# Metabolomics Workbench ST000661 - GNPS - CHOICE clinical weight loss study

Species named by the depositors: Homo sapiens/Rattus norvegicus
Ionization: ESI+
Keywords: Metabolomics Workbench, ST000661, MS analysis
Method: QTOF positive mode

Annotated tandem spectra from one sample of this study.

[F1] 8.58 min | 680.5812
680.5823  100 [precursor], 407.3158  68 [C25H43O4+], 575.5033  63 [C37H67O4+], 383.3153  49 [C23H43O4+]
263.2356  5
Annotation: Likely formula C41H74O6 ([M+NH4]+, ion C41H78NO6+). Likely class: Glycerolipids.

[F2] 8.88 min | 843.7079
843.7065  100 [precursor], 549.4872  52 [C35H65O4+], 615.4976  46 [C39H67O5+], 825.6965  29 [C53H93O6+ (loss of H2O)]
587.4665  26 [C37H63O5+], 561.4510  26 [C35H61O5+], 589.4825  18 [C37H65O5+], 277.2162  12 [C18H29O2+]
703.5862  4 [C44H79O6+], 743.6159  4 [C47H83O6+], 719.5819  3 [C44H79O7+], 259.2057  3 [C18H27O+]
597.4873  2 [C39H65O4+], 841.0286  2
Annotation: Composition C53H95O7+; not identified further. Another ion of the same compound would help confirm this.

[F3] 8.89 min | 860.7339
860.7330  100 [precursor], 549.4858  25 [C35H65O4+], 843.7073  21 [C53H95O7+ (loss of NH3)], 615.4969  15 [C39H67O5+]
561.4514  12 [C35H61O5+], 589.4820  10 [C37H65O5+], 587.4674  9 [C37H63O5+], 760.6465  7 [C47H86NO6+]
825.6954  7 [C53H93O6+ (loss of H2O + NH3)], 277.2166  5 [C18H29O2+], 563.4680  4 [C35H63O5+], 720.6126  3 [C44H82NO6+]
493.3877  3 [C30H53O5+], 842.7222  2 [C53H96NO6+ (loss of H2O)], 439.3408  2 [C26H47O5+], 547.4735  2 [C35H63O4+]
573.4902  2 [C37H65O4+], 601.5179  2 [C39H69O4+]
Annotation: Composition C53H98NO7+; not identified further. Likely class: Glycerolipids.

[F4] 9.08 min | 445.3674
445.3675  100 [precursor], 427.3560  21 [C29H47O2+ (loss of H2O)], 417.3752  14 [C28H49O2+ (loss of CO)], 403.3583  14 [C27H47O2+ (loss of C2H2O)]
385.3452  11 [C27H45O+ (loss of C2H4O2)], 341.0207  10, 165.0927  9, 399.3642  7 [C28H47O+ (loss of CH2O2)]
139.0783  7, 137.0607  6 [C8H9O2+], 277.2111  5, 203.1431  5 [C14H19O+]
399.3477  4, 193.0863  4 [C11H13O3+], 289.2884  3 [C21H37+], 231.1434  3
151.0767  3, 177.0918  3 [C11H13O2+]
Annotation: Composition C29H49O3+; not identified further.
Possible structures for C29H48O3 [M+H]+ (probability): b-hydroxy-4b-methyl-5a-cholest-7-ene-4a-carboxylate, CC(C)CCCC(C)C1CCC2C3=CCC4C(C)(CCC(O)C4(C)C(=O)O)C3CCC21C (0.16) | 4alpha-carboxy-4beta-methyl-5alpha-cholest-8-en-3beta-ol, CC(C)CCCC(C)C1CCC2C3=C(CCC21C)C1(C)CCC(O)C(C)(C(=O)O)C1CC3 (0.12) | something else (0.72)

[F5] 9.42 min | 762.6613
762.6614  100 [precursor], 575.5035  61 [C37H67O4+], 489.3937  34 [C31H53O4+], 465.3945  29 [C29H53O4+]
467.4113  9 [C29H55O4+], 495.4397  6 [C31H59O4+], 573.4901  6 [C37H65O4+], 463.3799  5 [C29H51O4+]
744.7202  4, 745.6345  4 [C47H85O6+ (loss of NH3)], 549.4884  4 [C35H65O4+], 491.4109  4 [C31H55O4+]
517.4268  4 [C33H57O4+], 601.5187  4 [C39H69O4+], 577.5172  4 [C37H69O4+], 439.3790  3 [C27H51O4+]
547.4687  3, 523.4788  3
Annotation: triacylglycerol; TG 44:3; C47H84O6; [M+NH4]+.
